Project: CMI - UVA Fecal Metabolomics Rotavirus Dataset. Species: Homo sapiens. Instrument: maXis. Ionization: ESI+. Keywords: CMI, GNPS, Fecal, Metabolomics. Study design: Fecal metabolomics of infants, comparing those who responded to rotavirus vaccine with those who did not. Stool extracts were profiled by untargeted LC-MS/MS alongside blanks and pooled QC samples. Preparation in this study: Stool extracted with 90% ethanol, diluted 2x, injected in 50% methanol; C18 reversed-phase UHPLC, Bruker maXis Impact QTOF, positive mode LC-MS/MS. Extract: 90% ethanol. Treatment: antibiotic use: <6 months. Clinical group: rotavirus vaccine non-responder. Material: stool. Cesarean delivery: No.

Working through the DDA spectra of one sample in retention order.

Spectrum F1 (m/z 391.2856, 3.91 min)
81.070 = 8 (C6H9+) / 105.069 = 5 (C8H9+) / 107.085 = 5 (C8H11+) / 119.085 = 6 (C9H11+) / 121.105 = 6 / 133.102 = 7 (C10H13+) / 145.104 = 10 / 147.118 = 14 (C11H15+) / 159.118 = 7 (C12H15+) / 161.133 = 7 (C12H17+) / 171.117 = 6 (C13H15+) / 185.131 = 5 / 213.167 = 9 / 337.255 = 7 (C24H33O+ loss of 3 H2O) / 355.265 = 100 (C24H35O2+ loss of 2 H2O) / 356.269 = 26 / 373.268 = 10 / 389.196 = 6
Ion formula C24H39O4+; adduct and structure open. Likely class: Steroids and steroid derivatives.

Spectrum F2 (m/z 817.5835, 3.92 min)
109.098 = 10 / 157.101 = 7 (C12H13+) / 159.117 = 10 (C12H15+) / 184.076 = 7 / 213.166 = 8 (C16H21+) / 215.189 = 7 / 227.060 = 8 / 263.078 = 8 (C10H15O8+) / 337.172 = 8 / 338.278 = 7 / 355.264 = 100 (C24H35O2+) / 356.268 = 20 / 373.275 = 52 (C24H37O3+) / 374.273 = 13 / 393.215 = 9 (C18H33O9+) / 405.194 = 9 (C22H29O7+) / 437.252 = 7 / 617.644 = 8
Ion formula C48H81O10+; adduct and structure open.

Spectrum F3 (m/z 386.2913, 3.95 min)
81.070 = 7 (C6H9+) / 83.086 = 7 (C6H11+) / 85.028 = 4 (C4H5O2+) / 95.086 = 12 (C7H11+) / 97.103 = 2 / 105.069 = 8 (C8H9+) / 109.101 = 11 (C8H13+) / 110.105 = 3 / 119.089 = 2 / 121.065 = 2 (C8H9O+) / 123.117 = 3 (C9H15+) / 144.105 = 4 / 161.098 = 2 / 165.166 = 8 / 183.175 = 10 (C12H23O+) / 327.220 = 4 / 366.278 = 2 / 386.291 = 100 (C21H40NO5+ (precursor))
Ion formula C21H40NO5+; adduct and structure open.

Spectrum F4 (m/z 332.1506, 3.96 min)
77.039 = 4 (C6H5+) / 85.062 = 5 / 97.068 = 4 / 105.033 = 28 (C7H5O+) / 109.097 = 5 / 113.060 = 6 (C6H9O2+) / 121.103 = 6 / 139.113 = 5 (C9H15O+) / 141.095 = 4 / 149.061 = 100 (C9H9O2+) / 150.064 = 10 / 157.094 = 6 / 171.102 = 6 (C9H15O3+) / 177.163 = 11 / 178.162 = 4 / 183.036 = 4 / 189.113 = 9 (C9H17O4+) / 295.228 = 6
Ion formula C18H22NO5+; adduct and structure open.

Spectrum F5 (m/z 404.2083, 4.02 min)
77.036 = 2 / 79.054 = 2 / 81.032 = 3 / 83.049 = 3 / 85.028 = 3 / 91.054 = 4 (C7H7+) / 93.070 = 15 (C7H9+) / 103.053 = 2 / 105.070 = 100 (C8H9+) / 106.073 = 8 / 111.042 = 4 / 121.065 = 41 (C8H9O+) / 122.069 = 5 / 129.054 = 7 (C6H9O3+) / 147.064 = 7 / 152.060 = 3 / 267.131 = 9 / 387.180 = 5 (C22H27O6+ loss of NH3)
C22H30NO6+; most likely C22H26O6 as [M+NH4]+. No structure assigned.
Candidates for C22H26O6 [M+NH4]+, with the chance of each: Cc1ccc(C2OC3COC(c4ccc(C)cc4)OC3C(C(O)CO)O2)cc1: 0.47 | Cc1ccc(C2OCC(C(O)C(O)C3COC(c4ccc(C)cc4)O3)O2)cc1: 0.09 | Cc1ccccc1C1OC2COC(c3ccccc3C)OC2C(C(O)CO)O1: 0.04 | Cc1ccc(C2OCC(C3OC(c4ccc(C)cc4)OC3C(O)CO)O2)cc1: 0.03 | something else: 0.37

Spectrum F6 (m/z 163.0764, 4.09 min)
84.960 = 5 / 93.068 = 3 / 95.050 = 6 (C6H7O+ loss of C4H4O) / 95.085 = 7 / 100.995 = 10 / 103.004 = 10 / 105.034 = 87 (C7H5O+ loss of C3H6O) / 106.032 = 7 / 145.928 = 9 / 161.010 = 4 / 163.077 = 100 (C10H11O2+ (precursor))
Ion formula C10H11O2+; adduct and structure open. Possibly formed in the source.

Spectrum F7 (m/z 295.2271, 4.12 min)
81.071 = 16 (C6H9+) / 83.049 = 16 (C5H7O+) / 91.057 = 27 / 93.071 = 33 (C7H9+) / 95.084 = 28 / 97.065 = 32 (C6H9O+) / 105.070 = 16 (C8H9+) / 109.100 = 27 / 121.100 = 29 / 123.081 = 45 (C8H11O+) / 125.094 = 15 / 135.118 = 40 (C10H15+) / 136.116 = 16 / 137.133 = 20 (C10H17+) / 163.158 = 16 / 177.165 = 100 (C13H21+) / 183.082 = 17 / 276.215 = 20
Ion formula C18H31O3+; adduct and structure open.

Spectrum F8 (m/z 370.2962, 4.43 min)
81.071 = 2 (C6H9+) / 85.028 = 36 (C4H5O2+) / 107.086 = 2 (C8H11+) / 109.103 = 2 / 134.985 = 2 / 143.087 = 1 (C11H11+) / 153.128 = 2 (C10H17O+) / 163.073 = 2 / 180.992 = 10 / 183.098 = 2 / 209.194 = 4 / 265.135 = 2 / 268.263 = 5 (C17H34NO+) / 311.223 = 15 (C18H31O4+ loss of C3H9N) / 354.294 = 2 / 355.269 = 2 / 368.242 = 2 / 370.296 = 100 (C21H40NO4+ (precursor))
Ion formula C21H40NO4+; adduct and structure open.
